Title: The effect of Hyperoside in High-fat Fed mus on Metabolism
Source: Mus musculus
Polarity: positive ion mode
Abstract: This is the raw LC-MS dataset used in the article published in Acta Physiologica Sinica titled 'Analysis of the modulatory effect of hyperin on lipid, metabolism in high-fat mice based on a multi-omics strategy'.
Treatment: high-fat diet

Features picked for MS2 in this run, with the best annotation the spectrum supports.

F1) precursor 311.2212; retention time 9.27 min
intense [20-100%]:
67.055 [C5H7+], 69.070 [C5H9+], 81.070 [C6H9+], 85.065 [C5H9O+], 95.086 [C7H11+], 97.101 [C7H13+], 99.081 [C6H11O+], 107.086 [C8H11+], 121.101 [C9H13+ (loss of C9H18O4)], 125.096 [C8H13O+ (loss of C10H18O3)], 133.101 [C10H13+ (loss of C8H18O4)], 147.117 [C11H15+ (loss of C7H16O4)], 249.146, 275.200 [C18H27O2+ (loss of 2 H2O)]
ID: Composition C18H31O4+; not identified further. Class: Fatty Acyls.

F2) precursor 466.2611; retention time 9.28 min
intense [20-100%]:
126.022 [C2H8NO3S+], 281.225, 305.226 [C23H29+ (loss of C2H11NO5S)], 323.236 [C23H31O+ (loss of C2H9NO4S)]
moderate [5-20%]:
147.116 [C11H15+], 159.117 [C12H15+], 161.132 [C12H17+], 173.132 [C13H17+], 199.148 [C15H19+], 215.143, 295.241 [C22H31+ (loss of C3H9NO5S)], 299.236, 341.247 [C23H33O2+ (loss of C2H7NO3S)], 448.250
ID: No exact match. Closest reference: taurohyocholic acid, CC(CCC(=O)NCCS(=O)(=O)O)C1CCC2C3C(O)C(O)C4CC(O)CCC4(C)C3CCC12C ([M+H-2H2O]+ 480.2778), shifted by -14.0157 (-CH2). Ion formula C25H40NO5S+. The scaffold is a hypothesis.

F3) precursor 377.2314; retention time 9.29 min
intense [20-100%]:
69.070 [C5H9+], 81.070 [C6H9+], 93.070 [C7H9+], 95.049 [C6H7O+], 95.086 [C7H11+], 107.086 [C8H11+], 109.065 [C7H9O+], 109.101 [C8H13+], 121.101 [C9H13+], 123.117 [C9H15+], 127.075 [C7H11O2+], 135.080 [C9H11O+], 295.205 [C21H27O+ (loss of CH6O4)], 323.200 [C22H27O2+ (loss of 3 H2O)]
ID: Composition C22H33O5+; not identified further.
